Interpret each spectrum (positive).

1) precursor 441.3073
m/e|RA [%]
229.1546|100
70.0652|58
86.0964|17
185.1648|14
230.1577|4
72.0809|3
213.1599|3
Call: C22H41N4O5+; most likely C22H40N4O5 as [M+H]+. No structure assigned. It comes off at 3.4 min.
Ranked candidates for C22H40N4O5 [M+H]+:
CCC(C)C(N)C(=O)NC(C(=O)N1CCCC1C(=O)NC(C(=O)O)C(C)CC)C(C)C (in silico), p=0.13
other, p=0.87
Peak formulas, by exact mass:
229.1546 C11H21N2O3+
185.1648 C10H21N2O+
86.0964 C5H12N+
70.0652 C4H8N+

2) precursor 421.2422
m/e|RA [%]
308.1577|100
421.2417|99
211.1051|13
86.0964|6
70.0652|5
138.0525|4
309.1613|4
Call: C19H34N4NaO5+; most likely C19H34N4O5 as [M+Na]+. No structure assigned. Class: Polypeptides. It comes off at 3.5 min.
Ranked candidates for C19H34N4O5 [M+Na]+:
CCC(C)C(NC(=O)C1CCCN1C(=O)C(NC(=O)C(C)N)C(C)C)C(=O)O, p=0.06
CCC(C)C(N)C(=O)NCC(=O)N1CCCC1C(=O)NC(CC(C)C)C(=O)O (in silico), p=0.03
CCC(C)C(N)C(=O)NCC(=O)N1CCCC1C(=O)NC(C(=O)O)C(C)CC (in silico), p=0.03
other, p=0.88
Peak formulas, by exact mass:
421.2417 C19H34N4NaO5+ (precursor)
308.1577 C13H23N3NaO4+
211.1051 C8H16N2NaO3+
138.0525 C5H9NNaO2+
86.0964 C5H12N+
70.0652 C4H8N+

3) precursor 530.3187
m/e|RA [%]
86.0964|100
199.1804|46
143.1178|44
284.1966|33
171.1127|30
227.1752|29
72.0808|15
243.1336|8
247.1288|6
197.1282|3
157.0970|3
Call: Ion formula C24H44N5O8+; adduct and structure open. It comes off at 3.5 min.
Peak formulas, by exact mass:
284.1966 C14H26N3O3+
247.1288 C10H19N2O5+
243.1336 C11H19N2O4+
227.1752 C12H23N2O2+
199.1804 C11H23N2O+
171.1127 C8H15N2O2+
143.1178 C7H15N2O+
86.0964 C5H12N+
72.0808 C4H10N+

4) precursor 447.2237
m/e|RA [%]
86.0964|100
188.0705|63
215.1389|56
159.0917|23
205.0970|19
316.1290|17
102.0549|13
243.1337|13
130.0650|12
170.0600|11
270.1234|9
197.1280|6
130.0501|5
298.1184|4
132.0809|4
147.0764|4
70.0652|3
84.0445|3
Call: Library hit: Neogen; C22H30N4O6; [M+H]+; CCC(C)C(N)C(=O)NC(CCC(=O)O)C(=O)NC(Cc1c[nH]c2ccccc12)C(=O)O. No standard was run, so an isomer is possible. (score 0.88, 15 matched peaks). It comes off at 3.5 min.
Peak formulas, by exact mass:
316.1290 C16H18N3O4+
298.1184 C16H16N3O3+
270.1234 C15H16N3O2+
243.1337 C11H19N2O4+
215.1389 C10H19N2O3+
205.0970 C11H13N2O2+
197.1280 C10H17N2O2+
188.0705 C11H10NO2+
170.0600 C11H8NO+
159.0917 C10H11N2+
132.0809 C9H10N+
130.0650 C9H8N+
102.0549 C4H8NO2+
86.0964 C5H12N+
84.0445 C4H6NO+

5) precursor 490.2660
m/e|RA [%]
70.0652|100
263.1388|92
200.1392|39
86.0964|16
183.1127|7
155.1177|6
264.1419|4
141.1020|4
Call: Ion formula C24H36N5O6+; adduct and structure open. It comes off at 3.5 min.
Peak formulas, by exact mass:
263.1388 C14H19N2O3+
200.1392 C9H18N3O2+
183.1127 C9H15N2O2+
155.1177 C8H15N2O+
86.0964 C5H12N+
70.0652 C4H8N+

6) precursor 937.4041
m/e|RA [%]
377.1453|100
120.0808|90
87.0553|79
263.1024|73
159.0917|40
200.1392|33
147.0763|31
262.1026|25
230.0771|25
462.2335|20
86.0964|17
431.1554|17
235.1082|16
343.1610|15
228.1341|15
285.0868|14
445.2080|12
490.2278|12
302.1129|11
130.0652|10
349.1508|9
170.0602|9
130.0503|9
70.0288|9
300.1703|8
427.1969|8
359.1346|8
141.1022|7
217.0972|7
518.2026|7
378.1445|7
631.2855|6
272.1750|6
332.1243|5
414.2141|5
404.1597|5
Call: C43H57N10O14+; most likely C43H56N10O14 as [M+H]+. No structure assigned. Class: Polypeptides. It comes off at 3.5 min.
Peak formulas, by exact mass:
404.1597 C23H22N3O4+
378.1445 C21H20N3O4+
343.1610 C14H23N4O6+
332.1243 C16H18N3O5+
302.1129 C15H16N3O4+
300.1703 C17H22N3O2+
285.0868 C15H13N2O4+
272.1750 C16H22N3O+
263.1024 C13H15N2O4+
262.1026 C9H16N3O6+
235.1082 C12H15N2O3+
230.0771 C8H12N3O5+
228.1341 C10H18N3O3+
217.0972 C12H13N2O2+
200.1392 C9H18N3O2+
170.0602 C11H8NO+
159.0917 C10H11N2+
147.0763 C5H11N2O3+
141.1022 C7H13N2O+
130.0652 C9H8N+
130.0503 C5H8NO3+
120.0808 C8H10N+
87.0553 C3H7N2O+
86.0964 C5H12N+
70.0288 C3H4NO+

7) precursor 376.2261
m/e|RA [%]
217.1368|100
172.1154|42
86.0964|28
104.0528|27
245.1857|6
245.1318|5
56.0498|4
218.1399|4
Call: C17H34N3O4S+; most likely C17H33N3O4S as [M+H]+. No structure assigned. Class: Carboxylic acids and derivatives. It comes off at 3.5 min.
Peak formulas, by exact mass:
245.1857 C12H25N2O3+
245.1318 C11H21N2O2S+
217.1368 C10H21N2OS+
172.1154 C9H18NS+
104.0528 C4H10NS+
86.0964 C5H12N+
56.0498 C3H6N+

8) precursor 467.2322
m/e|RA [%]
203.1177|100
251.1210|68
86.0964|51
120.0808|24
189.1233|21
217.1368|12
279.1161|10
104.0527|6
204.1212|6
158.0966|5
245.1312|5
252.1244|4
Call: C22H35N4O5S+; most likely C22H34N4O5S as [M+H]+. No structure assigned. Class: Polypeptides. It comes off at 3.5 min.
Ranked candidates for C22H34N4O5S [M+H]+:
CCC(C)C(NC(=O)CNC(=O)C(CCSC)NC(=O)C(N)Cc1ccccc1)C(=O)O (in silico), p=0.07
CSCCC(NC(=O)C(N)Cc1ccccc1)C(=O)NCC(=O)NC(CC(C)C)C(=O)O (in silico), p=0.05
other, p=0.88
Peak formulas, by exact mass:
279.1161 C14H19N2O2S+
251.1210 C13H19N2OS+
245.1312 C11H21N2O2S+
217.1368 C10H21N2OS+
203.1177 C12H15N2O+
189.1233 C8H17N2O3+
158.0966 C11H12N+
120.0808 C8H10N+
104.0527 C4H10NS+
86.0964 C5H12N+

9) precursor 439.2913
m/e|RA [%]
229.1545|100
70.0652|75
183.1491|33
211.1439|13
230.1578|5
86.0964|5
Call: C22H39N4O5+; most likely C22H38N4O5 as [M+H]+. No structure assigned. Class: Polypeptides. It comes off at 3.5 min.
Ranked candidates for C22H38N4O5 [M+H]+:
CC(C)CC(N)C(=O)N1CCCC1C(=O)N1CCCC1C(=O)NC(CC(C)C)C(=O)O, p=0.04
CCC(C)C(NC(=O)C1CCCN1C(=O)C1CCCN1C(=O)C(N)CC(C)C)C(=O)O (in silico), p=0.04
CCC(C)C(N)C(=O)N1CCCC1C(=O)N1CCCC1C(=O)NC(C(=O)O)C(C)CC (in silico), p=0.03
CCC(C)C(N)C(=O)N1CCCC1C(=O)N1CCCC1C(=O)NC(CC(C)C)C(=O)O (in silico), p=0.03
other, p=0.86
Peak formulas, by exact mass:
229.1545 C11H21N2O3+
211.1439 C11H19N2O2+
183.1491 C10H19N2O+
86.0964 C5H12N+
70.0652 C4H8N+

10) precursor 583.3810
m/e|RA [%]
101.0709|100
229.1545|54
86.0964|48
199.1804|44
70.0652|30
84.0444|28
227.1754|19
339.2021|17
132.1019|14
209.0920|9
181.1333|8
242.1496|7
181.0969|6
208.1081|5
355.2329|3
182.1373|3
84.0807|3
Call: C28H51N6O7+; most likely C28H50N6O7 as [M+H]+. No structure assigned. Class: Polypeptides. It comes off at 3.5 min.
Peak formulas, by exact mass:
339.2021 C16H27N4O4+
242.1496 C11H20N3O3+
229.1545 C11H21N2O3+
227.1754 C12H23N2O2+
209.0920 C10H13N2O3+
208.1081 C10H14N3O2+
199.1804 C11H23N2O+
181.1333 C10H17N2O+
181.0969 C9H13N2O2+
132.1019 C6H14NO2+
101.0709 C4H9N2O+
86.0964 C5H12N+
84.0444 C4H6NO+
70.0652 C4H8N+

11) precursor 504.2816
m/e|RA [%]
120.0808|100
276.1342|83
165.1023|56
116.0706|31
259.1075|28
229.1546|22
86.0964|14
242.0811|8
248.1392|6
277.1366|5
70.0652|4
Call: C25H38N5O6+; most likely C25H37N5O6 as [M+H]+. No structure assigned. Class: Carboxylic acids and derivatives. It comes off at 3.5 min.
Peak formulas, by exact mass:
276.1342 C14H18N3O3+
259.1075 C14H15N2O3+
248.1392 C13H18N3O2+
242.0811 C14H12NO3+
229.1546 C11H21N2O3+
165.1023 C9H13N2O+
120.0808 C8H10N+
116.0706 C5H10NO2+
86.0964 C5H12N+

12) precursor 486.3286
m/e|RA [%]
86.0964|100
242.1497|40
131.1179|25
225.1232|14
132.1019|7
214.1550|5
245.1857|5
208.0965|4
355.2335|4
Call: C23H44N5O6+; most likely C23H43N5O6 as [M+H]+. No structure assigned. It comes off at 3.6 min.
Peak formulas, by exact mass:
245.1857 C12H25N2O3+
242.1497 C11H20N3O3+
225.1232 C11H17N2O3+
214.1550 C10H20N3O2+
208.0965 C11H14NO3+
132.1019 C6H14NO2+
131.1179 C6H15N2O+
86.0964 C5H12N+

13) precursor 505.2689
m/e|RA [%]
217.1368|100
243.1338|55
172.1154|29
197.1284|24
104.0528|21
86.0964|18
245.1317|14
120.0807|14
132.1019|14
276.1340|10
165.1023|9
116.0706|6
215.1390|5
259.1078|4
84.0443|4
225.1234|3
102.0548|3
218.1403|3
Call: Ion formula C22H41N4O7S+; adduct and structure open. It comes off at 3.6 min.
Peak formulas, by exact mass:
276.1340 C14H18N3O3+
243.1338 C11H19N2O4+
217.1368 C10H21N2OS+
215.1390 C10H19N2O3+
197.1284 C10H17N2O2+
172.1154 C9H18NS+
165.1023 C9H13N2O+
132.1019 C6H14NO2+
120.0807 C8H10N+
116.0706 C5H10NO2+
104.0528 C4H10NS+
86.0964 C5H12N+

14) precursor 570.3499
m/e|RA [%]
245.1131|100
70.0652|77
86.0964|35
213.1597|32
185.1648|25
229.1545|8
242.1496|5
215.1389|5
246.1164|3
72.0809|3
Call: Ion formula C27H48N5O8+; adduct and structure open. Class: Polypeptides. It comes off at 3.6 min.
Peak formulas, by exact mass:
245.1131 C10H17N2O5+
242.1496 C11H20N3O3+
229.1545 C11H21N2O3+
215.1389 C10H19N2O3+
213.1597 C11H21N2O2+
185.1648 C10H21N2O+
86.0964 C5H12N+
70.0652 C4H8N+

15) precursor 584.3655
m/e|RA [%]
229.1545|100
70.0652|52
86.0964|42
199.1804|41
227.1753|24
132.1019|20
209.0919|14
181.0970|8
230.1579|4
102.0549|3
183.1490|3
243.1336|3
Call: Ion formula C28H50N5O8+; adduct and structure open. Class: Polypeptides. It comes off at 3.6 min.
Peak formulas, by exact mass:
229.1545 C11H21N2O3+
227.1753 C12H23N2O2+
209.0919 C10H13N2O3+
199.1804 C11H23N2O+
181.0970 C9H13N2O2+
132.1019 C6H14NO2+
86.0964 C5H12N+
70.0652 C4H8N+

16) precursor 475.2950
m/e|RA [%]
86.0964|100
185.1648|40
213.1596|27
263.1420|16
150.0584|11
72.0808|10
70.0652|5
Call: C22H43N4O5S+; most likely C22H42N4O5S as [M+H]+. No structure assigned. It comes off at 3.6 min.
Peak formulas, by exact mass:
263.1420 C11H23N2O3S+
213.1596 C11H21N2O2+
185.1648 C10H21N2O+
150.0584 C5H12NO2S+
86.0964 C5H12N+
72.0808 C4H10N+
70.0652 C4H8N+

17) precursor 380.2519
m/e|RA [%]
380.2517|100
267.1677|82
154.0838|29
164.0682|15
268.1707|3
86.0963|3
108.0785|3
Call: C18H35N3NaO4+; most likely C18H35N3O4 as [M+Na]+. No structure assigned. It comes off at 3.6 min.
Ranked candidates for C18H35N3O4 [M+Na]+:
Leu-Ile-Ile, CCC(C)C(NC(=O)C(NC(=O)C(N)CC(C)C)C(C)CC)C(=O)O, p=0.04
Leu-Leu-Ile, CCC(C)C(NC(=O)C(CC(C)C)NC(=O)C(N)CC(C)C)C(=O)O, p=0.04
Leu-leu-leu, CC(C)CC(N)C(=O)NC(CC(C)C)C(=O)NC(CC(C)C)C(=O)O, p=0.04
Ile-Leu-Ile, CCC(C)C(N)C(=O)NC(CC(C)C)C(=O)NC(C(=O)O)C(C)CC, p=0.03
other, p=0.85
Peak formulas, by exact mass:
380.2517 C18H35N3NaO4+ (precursor)
267.1677 C12H24N2NaO3+
164.0682 C7H11NNaO2+
154.0838 C6H13NNaO2+

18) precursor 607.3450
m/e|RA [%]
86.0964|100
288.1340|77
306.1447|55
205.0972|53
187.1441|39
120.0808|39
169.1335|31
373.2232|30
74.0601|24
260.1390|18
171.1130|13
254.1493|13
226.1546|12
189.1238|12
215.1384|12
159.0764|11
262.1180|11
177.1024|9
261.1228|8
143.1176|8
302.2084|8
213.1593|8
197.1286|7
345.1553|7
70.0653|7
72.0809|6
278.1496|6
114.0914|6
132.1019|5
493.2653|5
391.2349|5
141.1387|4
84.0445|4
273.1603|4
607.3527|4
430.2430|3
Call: C29H47N6O8+; most likely C29H46N6O8 as [M+H]+. No structure assigned. Class: Polypeptides. It comes off at 3.6 min.
Peak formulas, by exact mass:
493.2653 C24H37N4O7+
373.2232 C20H29N4O3+
306.1447 C15H20N3O4+
288.1340 C15H18N3O3+
278.1496 C14H20N3O3+
262.1180 C13H16N3O3+
261.1228 C14H17N2O3+
260.1390 C14H18N3O2+
254.1493 C12H20N3O3+
226.1546 C11H20N3O2+
215.1384 C10H19N2O3+
213.1593 C11H21N2O2+
205.0972 C11H13N2O2+
197.1286 C10H17N2O2+
189.1238 C8H17N2O3+
187.1441 C9H19N2O2+
177.1024 C10H13N2O+
171.1130 C8H15N2O2+
169.1335 C9H17N2O+
159.0764 C6H11N2O3+
143.1176 C7H15N2O+
141.1387 C8H17N2+
132.1019 C6H14NO2+
120.0808 C8H10N+
114.0914 C6H12NO+
86.0964 C5H12N+
74.0601 C3H8NO+
72.0809 C4H10N+
70.0653 C4H8N+

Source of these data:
Organism listed for the study: Mammalia
Acquired on: Q Exactive
Study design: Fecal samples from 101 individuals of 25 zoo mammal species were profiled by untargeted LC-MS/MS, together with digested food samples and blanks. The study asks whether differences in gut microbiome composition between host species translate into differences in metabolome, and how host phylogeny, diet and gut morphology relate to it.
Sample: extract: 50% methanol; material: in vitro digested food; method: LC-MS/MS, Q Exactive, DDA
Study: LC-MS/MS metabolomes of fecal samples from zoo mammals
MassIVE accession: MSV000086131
